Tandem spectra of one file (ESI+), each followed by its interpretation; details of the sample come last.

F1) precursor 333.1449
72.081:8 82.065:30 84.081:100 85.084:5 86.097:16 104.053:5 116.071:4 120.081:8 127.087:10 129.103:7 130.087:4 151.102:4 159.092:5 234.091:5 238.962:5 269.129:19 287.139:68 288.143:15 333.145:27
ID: Best formula C17H20N2O5 as [M+H]+; not identified further. RT = 142 s.
Assigned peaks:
- 333.145: C17H21N2O5+ precursor
- 287.139: C16H19N2O3+ (CH2O2 lost)
- 269.129: C16H17N2O2+ (CH2O2 + H2O lost)
- 159.092: C10H11N2+
- 130.087: C6H12NO2+
- 129.103: C6H13N2O+
- 127.087: C6H11N2O+
- 120.081: C8H10N+
- 116.071: C5H10NO2+
- 86.097: C5H12N+
- 84.081: C5H10N+
- 82.065: C5H8N+
- 72.081: C4H10N+

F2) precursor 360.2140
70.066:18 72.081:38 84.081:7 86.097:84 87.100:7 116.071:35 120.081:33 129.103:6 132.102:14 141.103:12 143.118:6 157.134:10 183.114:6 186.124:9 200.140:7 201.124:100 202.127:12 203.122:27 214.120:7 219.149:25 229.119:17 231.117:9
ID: Likely formula C16H29N3O6 ([M+H]+, ion C16H30N3O6+). RT = 158 s.
Assigned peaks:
- 229.119: C10H17N2O4+
- 219.149: C13H19N2O+
- 214.120: C9H16N3O3+
- 201.124: C9H17N2O3+
- 200.140: C9H18N3O2+
- 186.124: C8H16N3O2+
- 183.114: C9H15N2O2+
- 157.134: C8H17N2O+
- 143.118: C7H15N2O+
- 141.103: C7H13N2O+
- 132.102: C6H14NO2+
- 129.103: C6H13N2O+
- 120.081: C8H10N+
- 116.071: C5H10NO2+
- 86.097: C5H12N+
- 84.081: C5H10N+
- 72.081: C4H10N+
- 70.066: C4H8N+

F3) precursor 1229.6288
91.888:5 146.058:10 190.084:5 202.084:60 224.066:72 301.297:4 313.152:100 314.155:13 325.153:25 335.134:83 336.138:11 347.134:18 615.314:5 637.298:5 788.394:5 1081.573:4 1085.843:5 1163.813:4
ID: No confident match or formula. RT = 269 s

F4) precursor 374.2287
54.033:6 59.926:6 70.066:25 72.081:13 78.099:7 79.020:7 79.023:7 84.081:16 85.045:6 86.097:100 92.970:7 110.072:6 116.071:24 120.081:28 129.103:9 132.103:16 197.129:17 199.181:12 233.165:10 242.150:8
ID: Likely formula C17H31N3O6 ([M+H]+, ion C17H32N3O6+). RT = 150 s.
Assigned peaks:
- 242.150: C11H20N3O3+
- 233.165: C14H21N2O+
- 199.181: C11H23N2O+
- 197.129: C10H17N2O2+
- 132.103: C6H14NO2+
- 129.103: C6H13N2O+
- 120.081: C8H10N+
- 116.071: C5H10NO2+
- 110.072: C5H8N3+
- 86.097: C5H12N+
- 84.081: C5H10N+
- 72.081: C4H10N+
- 70.066: C4H8N+
- 54.033: C3H4N+

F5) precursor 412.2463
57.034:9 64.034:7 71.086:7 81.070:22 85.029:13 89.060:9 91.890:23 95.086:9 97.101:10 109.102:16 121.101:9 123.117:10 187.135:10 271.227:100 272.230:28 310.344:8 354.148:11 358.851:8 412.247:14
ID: [M+H]+ of LPE 13:0, C18H38NO7P (rule-based lipid annotation). RT = 262 s.
Assigned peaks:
- 412.247: C18H39NO7P+ precursor
- 271.227: C16H31O3+
- 123.117: C9H15+
- 121.101: C9H13+
- 109.102: C8H13+
- 97.101: C7H13+
- 95.086: C7H11+
- 89.060: C4H9O2+
- 85.029: C4H5O2+
- 81.070: C6H9+
- 71.086: C5H11+
- 57.034: C3H5O+

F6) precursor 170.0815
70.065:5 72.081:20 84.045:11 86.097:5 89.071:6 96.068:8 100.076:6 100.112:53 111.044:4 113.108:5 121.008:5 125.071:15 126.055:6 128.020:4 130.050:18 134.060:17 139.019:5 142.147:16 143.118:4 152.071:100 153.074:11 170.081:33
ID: Composition C8H12NO3+; not identified further. RT = 20 s.
Assigned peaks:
- 170.081: C8H12NO3+ precursor
- 152.071: C8H10NO2+ (H2O lost)
- 134.060: C8H8NO+ (2 H2O lost)
- 130.050: C5H8NO3+ (C3H4 lost)
- 126.055: C6H8NO2+ (C2H4O lost)
- 111.044: C6H7O2+ (C2H5NO lost)
- 100.076: C5H10NO+ (C3H2O2 lost)
- 86.097: C5H12N+ (C3O3 lost)
- 84.045: C4H6NO+ (C4H6O2 lost)
- 72.081: C4H10N+ (C4H2O3 lost)
- 70.065: C4H8N+

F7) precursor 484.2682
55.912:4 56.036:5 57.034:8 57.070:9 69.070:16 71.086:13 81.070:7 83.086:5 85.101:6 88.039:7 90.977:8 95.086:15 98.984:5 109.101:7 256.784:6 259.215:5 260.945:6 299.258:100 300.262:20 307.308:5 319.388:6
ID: Composition C21H43NO9P+; not identified further. Likely class: Glycerophospholipids. RT = 289 s.
Assigned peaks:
- 299.258: C18H35O3+
- 109.101: C8H13+
- 98.984: H4O4P+
- 95.086: C7H11+
- 88.039: C3H6NO2+
- 85.101: C6H13+
- 83.086: C6H11+
- 81.070: C6H9+
- 71.086: C5H11+
- 69.070: C5H9+
- 57.070: C4H9+
- 57.034: C3H5O+

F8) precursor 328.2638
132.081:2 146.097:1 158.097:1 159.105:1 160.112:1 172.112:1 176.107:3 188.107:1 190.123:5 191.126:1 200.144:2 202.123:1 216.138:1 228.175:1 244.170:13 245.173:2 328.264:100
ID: Composition C22H34NO+; not identified further. RT = 255 s.
Assigned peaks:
- 328.264: C22H34NO+ precursor
- 244.170: C16H22NO+ (C6H12 lost)
- 228.175: C16H22N+
- 216.138: C14H18NO+
- 202.123: C13H16NO+
- 200.144: C14H18N+
- 190.123: C12H16NO+
- 188.107: C12H14NO+
- 176.107: C11H14NO+
- 172.112: C12H14N+
- 160.112: C11H14N+
- 158.097: C11H12N+
- 146.097: C10H12N+
- 132.081: C9H10N+

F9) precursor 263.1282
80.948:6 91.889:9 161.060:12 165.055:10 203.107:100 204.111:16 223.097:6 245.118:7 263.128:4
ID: Composition C15H19O4+; not identified further. RT = 200 s.
Assigned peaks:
- 263.128: C15H19O4+ precursor
- 245.118: C15H17O3+ (H2O lost)
- 223.097: C12H15O4+ (C3H4 lost)
- 203.107: C13H15O2+ (C2H4O2 lost)
- 165.055: C9H9O3+ (C6H10O lost)
- 161.060: C10H9O2+

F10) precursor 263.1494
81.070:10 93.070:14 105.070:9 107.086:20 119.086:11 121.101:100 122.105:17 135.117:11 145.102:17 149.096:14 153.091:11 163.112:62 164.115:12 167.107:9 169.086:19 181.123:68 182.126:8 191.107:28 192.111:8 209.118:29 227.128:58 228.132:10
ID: Likely formula C12H22O6 ([M+H]+, ion C12H23O6+). RT = 155 s.
Assigned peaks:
- 227.128: C12H19O4+ (2 H2O lost)
- 209.118: C12H17O3+ (3 H2O lost)
- 191.107: C12H15O2+ (H8O4 lost)
- 181.123: C11H17O2+ (CH6O4 lost)
- 169.086: C9H13O3+ (C3H10O3 lost)
- 167.107: C10H15O2+ (C2H8O4 lost)
- 163.112: C11H15O+
- 153.091: C9H13O2+
- 149.096: C10H13O+
- 145.102: C11H13+
- 135.117: C10H15+
- 121.101: C9H13+
- 119.086: C9H11+
- 107.086: C8H11+
- 105.070: C8H9+
- 93.070: C7H9+
- 81.070: C6H9+

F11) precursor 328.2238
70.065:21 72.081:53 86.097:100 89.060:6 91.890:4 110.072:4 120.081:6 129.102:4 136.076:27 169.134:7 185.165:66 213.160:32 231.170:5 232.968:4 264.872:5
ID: Likely formula C16H29N3O4 ([M+H]+, ion C16H30N3O4+). RT = 139 s.
Candidates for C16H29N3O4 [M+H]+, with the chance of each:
- Ile-Val-Pro, CCC(C)C(N)C(=O)NC(C(=O)N1CCCC1C(=O)O)C(C)C 0.08
- Leu-Val-Pro, CC(C)CC(N)C(=O)NC(C(=O)N1CCCC1C(=O)O)C(C)C 0.05
- not listed 0.87
Assigned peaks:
- 231.170: C11H23N2O3+ (C5H7NO lost)
- 213.160: C11H21N2O2+
- 185.165: C10H21N2O+
- 169.134: C9H17N2O+
- 136.076: C8H10NO+
- 129.102: C6H13N2O+
- 120.081: C8H10N+
- 110.072: C5H8N3+
- 86.097: C5H12N+
- 72.081: C4H10N+
- 70.065: C4H8N+

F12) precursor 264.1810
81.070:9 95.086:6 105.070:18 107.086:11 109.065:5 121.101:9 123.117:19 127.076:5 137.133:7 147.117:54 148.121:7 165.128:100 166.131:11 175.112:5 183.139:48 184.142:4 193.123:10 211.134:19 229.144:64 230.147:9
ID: Likely formula C12H22O5 ([M+NH4]+, ion C12H26NO5+). RT = 193 s.
Assigned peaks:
- 229.144: C12H21O4+ (H2O + NH3 lost)
- 211.134: C12H19O3+ (2 H2O + NH3 lost)
- 193.123: C12H17O2+ (H9NO3 lost)
- 183.139: C11H19O2+ (CH7NO3 lost)
- 175.112: C12H15O+ (H11NO4 lost)
- 165.128: C11H17O+ (CH9NO4 lost)
- 147.117: C11H15+
- 137.133: C10H17+
- 127.076: C7H11O2+
- 123.117: C9H15+
- 121.101: C9H13+
- 109.065: C7H9O+
- 107.086: C8H11+
- 105.070: C8H9+
- 95.086: C7H11+
- 81.070: C6H9+

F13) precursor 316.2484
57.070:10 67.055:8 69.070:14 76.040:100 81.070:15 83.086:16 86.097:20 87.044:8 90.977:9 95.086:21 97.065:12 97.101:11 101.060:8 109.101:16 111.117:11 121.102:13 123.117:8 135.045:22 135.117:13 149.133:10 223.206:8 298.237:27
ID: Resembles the [M+H]+ spectrum of 3-hydroxytetradecanoyl glycine (CCCCCCCCCCCC(O)CC(=O)NCC(=O)O, m/z 302.2326); the precursor differs by +CH2. That gives C17H33NO4 ([M+H]+). The formula is firmer than the structure. RT = 310 s.
Assigned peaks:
- 223.206: C15H27O+ (C2H7NO3 lost)
- 149.133: C11H17+
- 135.117: C10H15+
- 123.117: C9H15+
- 121.102: C9H13+
- 111.117: C8H15+
- 109.101: C8H13+
- 97.101: C7H13+
- 97.065: C6H9O+
- 95.086: C7H11+
- 83.086: C6H11+
- 81.070: C6H9+
- 76.040: C2H6NO2+
- 69.070: C5H9+
- 67.055: C5H7+
- 57.070: C4H9+

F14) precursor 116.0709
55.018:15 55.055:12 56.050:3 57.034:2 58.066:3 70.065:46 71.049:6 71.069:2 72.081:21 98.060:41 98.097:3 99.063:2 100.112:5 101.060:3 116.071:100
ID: Composition C5H10NO2+; not identified further. May be an in-source fragment. RT = 20 s.
Assigned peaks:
- 116.071: C5H10NO2+ precursor
- 98.060: C5H8NO+ (H2O lost)
- 72.081: C4H10N+ (CO2 lost)
- 71.049: C4H7O+ (CH3NO lost)
- 70.065: C4H8N+ (CH2O2 lost)
- 58.066: C3H8N+ (C2H2O2 lost)
- 57.034: C3H5O+ (C2H5NO lost)
- 56.050: C3H6N+ (C2H4O2 lost)
- 55.055: C4H7+ (CH3NO2 lost)
- 55.018: C3H3O+ (C2H7NO lost)

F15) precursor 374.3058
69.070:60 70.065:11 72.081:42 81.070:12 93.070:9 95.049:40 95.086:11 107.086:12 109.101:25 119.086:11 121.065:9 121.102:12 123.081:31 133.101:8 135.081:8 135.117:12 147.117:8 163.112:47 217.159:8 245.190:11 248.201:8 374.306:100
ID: Composition C24H40NO2+; not identified further. RT = 264 s.
Assigned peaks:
- 374.306: C24H40NO2+ precursor
- 248.201: C16H26NO+
- 245.190: C17H25O+
- 217.159: C15H21O+
- 163.112: C11H15O+
- 147.117: C11H15+
- 135.117: C10H15+
- 135.081: C9H11O+
- 133.101: C10H13+
- 123.081: C8H11O+
- 121.102: C9H13+
- 121.065: C8H9O+
- 119.086: C9H11+
- 109.101: C8H13+
- 107.086: C8H11+
- 95.086: C7H11+
- 95.049: C6H7O+
- 93.070: C7H9+
- 81.070: C6H9+
- 72.081: C4H10N+
- 70.065: C4H8N+
- 69.070: C5H9+

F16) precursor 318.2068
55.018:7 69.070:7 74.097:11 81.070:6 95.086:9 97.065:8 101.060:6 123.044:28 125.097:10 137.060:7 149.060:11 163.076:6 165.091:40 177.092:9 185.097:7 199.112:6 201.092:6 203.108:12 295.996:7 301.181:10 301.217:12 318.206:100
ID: Composition C19H28NO3+; not identified further. RT = 261 s.
Assigned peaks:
- 318.206: C19H28NO3+ precursor
- 301.181: C19H25O3+ (NH3 lost)
- 203.108: C13H15O2+
- 201.092: C13H13O2+
- 199.112: C14H15O+
- 185.097: C13H13O+
- 177.092: C11H13O2+
- 165.091: C10H13O2+
- 163.076: C10H11O2+
- 149.060: C9H9O2+
- 137.060: C8H9O2+
- 125.097: C8H13O+
- 123.044: C7H7O2+
- 101.060: C5H9O2+
- 97.065: C6H9O+
- 95.086: C7H11+
- 81.070: C6H9+
- 69.070: C5H9+
- 55.018: C3H3O+

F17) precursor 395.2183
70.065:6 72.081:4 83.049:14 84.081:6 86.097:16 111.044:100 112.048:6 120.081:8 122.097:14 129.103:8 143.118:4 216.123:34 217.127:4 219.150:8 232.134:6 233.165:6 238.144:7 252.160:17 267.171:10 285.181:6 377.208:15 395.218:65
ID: Likely formula C20H30N2O6 ([M+H]+, ion C20H31N2O6+). RT = 129 s.
Assigned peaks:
- 395.218: C20H31N2O6+ precursor
- 377.208: C20H29N2O5+ (H2O lost)
- 285.181: C14H25N2O4+
- 267.171: C14H23N2O3+
- 252.160: C14H22NO3+
- 238.144: C13H20NO3+
- 233.165: C14H21N2O+
- 232.134: C14H18NO2+
- 219.150: C13H19N2O+
- 216.123: C10H18NO4+
- 143.118: C7H15N2O+
- 129.103: C6H13N2O+
- 122.097: C8H12N+
- 120.081: C8H10N+
- 111.044: C6H7O2+
- 86.097: C5H12N+
- 84.081: C5H10N+
- 83.049: C5H7O+
- 72.081: C4H10N+
- 70.065: C4H8N+

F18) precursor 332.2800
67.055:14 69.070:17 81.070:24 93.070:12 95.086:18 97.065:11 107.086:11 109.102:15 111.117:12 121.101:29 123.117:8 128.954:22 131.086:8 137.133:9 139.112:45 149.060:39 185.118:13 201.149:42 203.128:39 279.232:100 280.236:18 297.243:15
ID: Likely formula C18H34O4 ([M+NH4]+, ion C18H38NO4+). RT = 304 s.
Candidates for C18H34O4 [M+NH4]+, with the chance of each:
- CCCCCCC(O)CC(=O)CCCCCCCCC(=O)O (in silico) 0.05
- 8-hydroxy-8-(3-octyloxiran-2-yl)octanoic acid, CCCCCCCCC1OC1C(O)CCCCCCC(=O)O 0.03
- not listed 0.92
Assigned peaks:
- 297.243: C18H33O3+ (H2O + NH3 lost)
- 279.232: C18H31O2+ (2 H2O + NH3 lost)
- 203.128: C10H19O4+
- 201.149: C11H21O3+
- 139.112: C9H15O+
- 137.133: C10H17+
- 131.086: C10H11+
- 123.117: C9H15+
- 121.101: C9H13+
- 111.117: C8H15+
- 109.102: C8H13+
- 107.086: C8H11+
- 97.065: C6H9O+
- 95.086: C7H11+
- 93.070: C7H9+
- 81.070: C6H9+
- 69.070: C5H9+
- 67.055: C5H7+

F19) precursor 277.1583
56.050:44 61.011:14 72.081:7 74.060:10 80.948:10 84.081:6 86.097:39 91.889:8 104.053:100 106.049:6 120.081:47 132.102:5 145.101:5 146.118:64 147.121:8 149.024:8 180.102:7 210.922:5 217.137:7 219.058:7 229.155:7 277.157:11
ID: Likely formula C12H24N2O3S ([M+H]+, ion C12H25N2O3S+). Likely class: Carboxylic acids and derivatives. RT = 166 s.
Candidates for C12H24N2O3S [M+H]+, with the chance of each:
- COC(=O)C(CC(C)C)NC(=O)C(N)CCSC (in silico) 0.18
- not listed 0.82
Assigned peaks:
- 277.157: C12H25N2O3S+ precursor
- 229.155: C11H21N2O3+ (CH4S lost)
- 217.137: C10H21N2OS+ (C2H4O2 lost)
- 180.102: C10H14NO2+ (C2H11NOS lost)
- 146.118: C7H16NO2+
- 145.101: C11H13+
- 132.102: C6H14NO2+
- 120.081: C8H10N+
- 104.053: C4H10NS+
- 86.097: C5H12N+
- 84.081: C5H10N+
- 74.060: C3H8NO+
- 72.081: C4H10N+
- 61.011: C2H5S+
- 56.050: C3H6N+

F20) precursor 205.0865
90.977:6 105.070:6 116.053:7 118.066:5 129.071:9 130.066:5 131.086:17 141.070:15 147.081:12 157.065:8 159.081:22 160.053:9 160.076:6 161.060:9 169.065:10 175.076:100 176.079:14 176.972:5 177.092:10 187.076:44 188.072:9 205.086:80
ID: Composition C12H13O3+; not identified further. RT = 168 s.
Assigned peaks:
- 205.086: C12H13O3+ precursor
- 187.076: C12H11O2+ (H2O lost)
- 177.092: C11H13O2+ (CO lost)
- 175.076: C11H11O2+ (CH2O lost)
- 169.065: C12H9O+ (2 H2O lost)
- 161.060: C10H9O2+ (C2H4O lost)
- 159.081: C11H11O+ (CH2O2 lost)
- 157.065: C11H9O+ (CH4O2 lost)
- 147.081: C10H11O+ (C2H2O2 lost)
- 141.070: C11H9+ (CH2O2 + H2O lost)
- 131.086: C10H11+ (C2H2O3 lost)
- 129.071: C10H9+ (C2H4O3 lost)
- 105.070: C8H9+

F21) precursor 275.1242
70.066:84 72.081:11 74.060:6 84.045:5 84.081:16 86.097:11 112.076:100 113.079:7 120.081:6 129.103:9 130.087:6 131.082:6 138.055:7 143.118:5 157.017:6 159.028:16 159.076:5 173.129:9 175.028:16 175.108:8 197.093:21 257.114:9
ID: Likely formula C11H18N2O6 ([M+H]+, ion C11H19N2O6+). Likely class: Carboxylic acids and derivatives. RT = 27 s.
Candidates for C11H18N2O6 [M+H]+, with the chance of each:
- CC(=O)NCCCC(NC(=O)CCC(=O)O)C(=O)O (in silico) 0.11
- CC(=O)NC(CCCNC(=O)CCC(=O)O)C(=O)O (in silico) 0.06
- not listed 0.83
Assigned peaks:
- 257.114: C11H17N2O5+ (H2O lost)
- 197.093: C9H13N2O3+ (C2H6O3 lost)
- 175.108: C7H15N2O3+
- 173.129: C8H17N2O2+
- 159.076: C6H11N2O3+
- 143.118: C7H15N2O+
- 138.055: C7H8NO2+
- 131.082: C5H11N2O2+
- 130.087: C6H12NO2+
- 129.103: C6H13N2O+
- 120.081: C8H10N+
- 112.076: C6H10NO+
- 86.097: C5H12N+
- 84.081: C5H10N+
- 84.045: C4H6NO+
- 74.060: C3H8NO+
- 72.081: C4H10N+
- 70.066: C4H8N+

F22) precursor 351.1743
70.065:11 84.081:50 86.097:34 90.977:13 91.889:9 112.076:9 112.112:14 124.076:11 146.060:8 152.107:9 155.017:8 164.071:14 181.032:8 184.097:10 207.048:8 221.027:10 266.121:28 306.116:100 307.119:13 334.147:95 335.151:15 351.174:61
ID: Likely formula C18H26N2O3S ([M+H]+, ion C18H27N2O3S+). RT = 174 s.
Assigned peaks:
- 351.174: C18H27N2O3S+ precursor
- 334.147: C18H24NO3S+ (NH3 lost)
- 306.116: C16H20NO3S+ (C2H7N lost)
- 266.121: C14H20NO2S+ (C4H7NO lost)
- 221.027: C11H9O3S+
- 207.048: C11H11O2S+
- 184.097: C9H14NO3+
- 181.032: C9H9O2S+
- 164.071: C9H10NO2+
- 155.017: C7H7O2S+
- 152.107: C9H14NO+
- 146.060: C9H8NO+
- 124.076: C7H10NO+
- 112.112: C7H14N+
- 112.076: C6H10NO+
- 86.097: C5H12N+
- 84.081: C5H10N+
- 70.065: C4H8N+

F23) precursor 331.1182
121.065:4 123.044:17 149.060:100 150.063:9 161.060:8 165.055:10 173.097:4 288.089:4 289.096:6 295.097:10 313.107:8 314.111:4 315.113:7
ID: Likely formula C18H18O6 ([M+H]+, ion C18H19O6+). Likely class: Furanoid lignans. RT = 173 s.
Candidates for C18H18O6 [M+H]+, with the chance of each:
- 3,4-bis[(3,4-dihydroxyphenyl)methyl]oxolan-2-one, O=C1OCC(Cc2ccc(O)c(O)c2)C1Cc1ccc(O)c(O)c1 0.13
- O=C1OCC(Cc2cc(O)cc(O)c2)C1Cc1cc(O)cc(O)c1 (in silico) 0.06
- not listed 0.81
Assigned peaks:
- 313.107: C18H17O5+ (H2O lost)
- 295.097: C18H15O4+ (2 H2O lost)
- 173.097: C12H13O+
- 165.055: C9H9O3+
- 161.060: C10H9O2+
- 149.060: C9H9O2+
- 123.044: C7H7O2+
- 121.065: C8H9O+

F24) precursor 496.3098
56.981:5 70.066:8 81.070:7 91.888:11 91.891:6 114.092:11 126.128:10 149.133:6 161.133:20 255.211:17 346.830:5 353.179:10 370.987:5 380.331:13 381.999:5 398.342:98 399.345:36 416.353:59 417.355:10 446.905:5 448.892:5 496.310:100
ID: Likely formula C27H45NO5S ([M+H]+, ion C27H46NO5S+). Likely class: Steroids and steroid derivatives. RT = 218 s.
Candidates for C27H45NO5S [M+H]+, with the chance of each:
- CC1CCC2(NC1)OC1CC3C4CCC5CC(OS(=O)(=O)O)CCC5(C)C4CCC3(C)C1C2C (in silico) 0.19
- not listed 0.81
Assigned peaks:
- 496.310: C27H46NO5S+ precursor
- 416.353: C27H46NO2+ (SO3 lost)
- 398.342: C27H44NO+ (H2O4S lost)
- 353.179: C19H29O4S+
- 255.211: C19H27+
- 161.133: C12H17+
- 149.133: C11H17+
- 126.128: C8H16N+
- 114.092: C6H12NO+
- 81.070: C6H9+
- 70.066: C4H8N+

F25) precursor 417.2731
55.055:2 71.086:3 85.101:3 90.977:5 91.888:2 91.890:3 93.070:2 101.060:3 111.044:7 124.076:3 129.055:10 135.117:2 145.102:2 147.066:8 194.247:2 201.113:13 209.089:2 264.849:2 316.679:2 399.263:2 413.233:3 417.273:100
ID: Composition C22H38N2NaO4+; not identified further. Another ion of the same compound would help confirm this. RT = 230 s.
Assigned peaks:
- 417.273: C22H38N2NaO4+ precursor
- 399.263: C22H36N2NaO3+ (H2O lost)
- 201.113: C10H17O4+
- 147.066: C6H11O4+
- 145.102: C11H13+
- 135.117: C10H15+
- 129.055: C6H9O3+
- 124.076: C7H10NO+
- 111.044: C6H7O2+
- 101.060: C5H9O2+
- 93.070: C7H9+
- 85.101: C6H13+
- 71.086: C5H11+
- 55.055: C4H7+

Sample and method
Organism or sample type: Homo sapiens
Instrument: Q Exactive
Preparation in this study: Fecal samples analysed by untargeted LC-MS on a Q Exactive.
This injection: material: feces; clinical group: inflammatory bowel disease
Study: IBD Stool Samples Metabolomics
